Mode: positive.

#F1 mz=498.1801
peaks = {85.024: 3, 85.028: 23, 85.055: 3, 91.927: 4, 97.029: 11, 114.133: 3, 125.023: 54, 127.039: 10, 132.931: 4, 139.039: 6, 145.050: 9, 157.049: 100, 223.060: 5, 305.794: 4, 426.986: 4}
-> Likely formula C19H28O14 ([M+NH4]+, ion C19H32NO14+). (p = 0.96). Elutes at 27 s.
Peak assignments: m/z 85.028 C4H5O2+; m/z 97.029 C5H5O2+; m/z 125.023 C6H5O3+; m/z 127.039 C6H7O3+; m/z 139.039 C7H7O3+; m/z 145.050 C6H9O4+; m/z 157.049 C7H9O4+; m/z 223.060 C11H11O5+
Candidates for C19H28O14 [M+NH4]+, with the chance of each: COc1cc(OC2OC(COC3OC(CO)C(O)C(O)C3O)C(O)C(O)C2O)cc(O)c1O (in silico) (9%); COc1c(O)cc(OC2OC(COC3OC(CO)C(O)C(O)C3O)C(O)C(O)C2O)cc1O (in silico) (4%); none of these (87%)

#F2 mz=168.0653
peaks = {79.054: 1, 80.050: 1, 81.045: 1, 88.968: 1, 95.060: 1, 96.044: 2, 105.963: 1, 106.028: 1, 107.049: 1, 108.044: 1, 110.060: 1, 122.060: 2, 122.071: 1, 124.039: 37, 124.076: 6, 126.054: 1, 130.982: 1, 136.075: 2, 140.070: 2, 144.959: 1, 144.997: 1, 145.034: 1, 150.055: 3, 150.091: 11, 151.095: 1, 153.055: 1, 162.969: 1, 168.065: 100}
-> Ion formula C8H10NO3+; adduct and structure open. May be an in-source fragment. (p = 1.00). Elutes at 27 s.
Peak assignments: m/z 96.044 C5H6NO+ loss of C3H4O2; m/z 122.060 C7H8NO+ loss of CH2O2; m/z 124.039 C6H6NO2+ loss of C2H4O; m/z 124.076 C7H10NO+ loss of CO2; m/z 140.070 C7H10NO2+ loss of CO; m/z 150.055 C8H8NO2+ loss of H2O; m/z 168.065 precursor

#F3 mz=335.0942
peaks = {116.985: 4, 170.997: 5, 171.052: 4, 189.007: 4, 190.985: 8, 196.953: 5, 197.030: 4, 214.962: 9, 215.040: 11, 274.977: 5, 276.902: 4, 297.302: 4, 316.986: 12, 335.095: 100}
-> No confident match or formula. Elutes at 23 s.

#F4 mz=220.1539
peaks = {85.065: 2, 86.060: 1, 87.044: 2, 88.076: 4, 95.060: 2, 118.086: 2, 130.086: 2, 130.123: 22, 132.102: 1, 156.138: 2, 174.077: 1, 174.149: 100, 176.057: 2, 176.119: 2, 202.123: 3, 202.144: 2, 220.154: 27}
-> Likely formula C10H21NO4 ([M+H]+, ion C10H22NO4+). Likely class: Carboxylic acids and derivatives. (p = 1.00). Elutes at 28 s.
Peak assignments: m/z 88.076 C4H10NO+; m/z 130.123 C7H16NO+ loss of C3H6O3; m/z 174.149 C9H20NO2+ loss of CH2O2; m/z 220.154 precursor
Candidates for C10H21NO4 [M+H]+, with the chance of each: CC(C)CC(C(=O)O)N(CCO)CCO (in silico) (14%); CCC(C)C(C(=O)O)N(CCO)CCO (in silico) (5%); none of these (81%)

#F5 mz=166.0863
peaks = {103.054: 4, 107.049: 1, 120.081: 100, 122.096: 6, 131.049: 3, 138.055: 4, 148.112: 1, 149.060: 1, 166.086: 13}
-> Level 2: Phenylalanine | C9H11NO2 | [M+H]+ | NC(Cc1ccccc1)C(=O)O Stereochemistry is not determined. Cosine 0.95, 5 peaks. Elutes at 30 s.
Peak assignments: m/z 103.054 C8H7+ loss of CH5NO2; m/z 107.049 C7H7O+ loss of C2H5NO; m/z 120.081 C8H10N+ loss of CH2O2; m/z 131.049 C9H7O+ loss of H2O + NH3; m/z 149.060 C9H9O2+ loss of NH3; m/z 166.086 precursor

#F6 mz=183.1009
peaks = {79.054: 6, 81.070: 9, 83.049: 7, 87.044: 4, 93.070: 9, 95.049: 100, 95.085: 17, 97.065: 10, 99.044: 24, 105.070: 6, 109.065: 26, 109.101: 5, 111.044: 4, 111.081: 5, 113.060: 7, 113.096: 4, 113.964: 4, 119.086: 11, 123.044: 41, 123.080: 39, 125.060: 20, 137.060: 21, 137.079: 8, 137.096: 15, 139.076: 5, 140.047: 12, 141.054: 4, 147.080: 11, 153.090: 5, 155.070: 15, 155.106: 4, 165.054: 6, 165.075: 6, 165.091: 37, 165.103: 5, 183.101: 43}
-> Ion formula C10H15O3+; adduct and structure open. (p = 0.97). Elutes at 29 s.
Peak assignments: m/z 79.054 C6H7+; m/z 81.070 C6H9+; m/z 83.049 C5H7O+; m/z 87.044 C4H7O2+ loss of C6H8O; m/z 93.070 C7H9+ loss of C3H6O3; m/z 95.049 C6H7O+ loss of C4H8O2; m/z 95.085 C7H11+ loss of C3H4O3; m/z 97.065 C6H9O+ loss of C4H6O2; m/z 99.044 C5H7O2+ loss of C5H8O; m/z 105.070 C8H9+ loss of C2H6O3; m/z 109.065 C7H9O+ loss of C3H6O2; m/z 109.101 C8H13+ loss of C2H2O3; m/z 111.044 C6H7O2+ loss of C4H8O; m/z 111.081 C7H11O+ loss of C3H4O2; m/z 113.060 C6H9O2+ loss of C4H6O; m/z 119.086 C9H11+ loss of CH2O2 + H2O; m/z 123.044 C7H7O2+ loss of C3H8O; m/z 123.080 C8H11O+ loss of C2H4O2; m/z 125.060 C7H9O2+ loss of C3H6O; m/z 137.060 C8H9O2+ loss of C2H6O; m/z 137.096 C9H13O+ loss of CH2O2; m/z 139.076 C8H11O2+ loss of C2H4O; m/z 140.047 C7H8O3+•; m/z 141.054 C7H9O3+ loss of C3H6; m/z 147.080 C10H11O+ loss of 2 H2O; m/z 155.070 C8H11O3+ loss of C2H4; m/z 165.091 C10H13O2+ loss of H2O; m/z 183.101 precursor

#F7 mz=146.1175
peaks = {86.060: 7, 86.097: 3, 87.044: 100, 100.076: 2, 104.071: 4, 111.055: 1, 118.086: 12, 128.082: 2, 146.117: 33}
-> Ion formula C7H16NO2+; adduct and structure open. Likely class: Carboxylic acids and derivatives. (p = 1.00). Elutes at 22 s.
Peak assignments: m/z 86.060 C4H8NO+ loss of C3H8O; m/z 87.044 C4H7O2+ loss of C3H9N; m/z 118.086 C5H12NO2+ loss of C2H4; m/z 146.117 precursor

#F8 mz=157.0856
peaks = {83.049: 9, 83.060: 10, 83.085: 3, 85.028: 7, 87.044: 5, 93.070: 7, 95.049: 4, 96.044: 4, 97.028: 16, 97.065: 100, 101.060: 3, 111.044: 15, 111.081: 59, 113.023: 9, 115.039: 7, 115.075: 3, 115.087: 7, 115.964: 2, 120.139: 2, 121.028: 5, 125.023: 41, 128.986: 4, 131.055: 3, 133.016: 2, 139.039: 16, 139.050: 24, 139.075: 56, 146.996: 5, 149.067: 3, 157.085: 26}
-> Ion formula C8H13O3+; adduct and structure open. (p = 1.00). Elutes at 26 s.
Peak assignments: m/z 83.049 C5H7O+ loss of C3H6O2; m/z 85.028 C4H5O2+ loss of C4H8O; m/z 87.044 C4H7O2+ loss of C4H6O; m/z 93.070 C7H9+ loss of CH2O2 + H2O; m/z 95.049 C6H7O+ loss of C2H6O2; m/z 97.028 C5H5O2+ loss of C3H8O; m/z 97.065 C6H9O+ loss of C2H4O2; m/z 111.044 C6H7O2+ loss of C2H6O; m/z 111.081 C7H11O+ loss of CH2O2; m/z 113.023 C5H5O3+ loss of C3H8; m/z 115.039 C5H7O3+ loss of C3H6; m/z 139.075 C8H11O2+ loss of H2O; m/z 157.085 precursor

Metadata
Species named by the depositors: Homo sapiens
Acquired on: Q Exactive
Sample: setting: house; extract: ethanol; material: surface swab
Dataset: Homechem LCMS data
Repository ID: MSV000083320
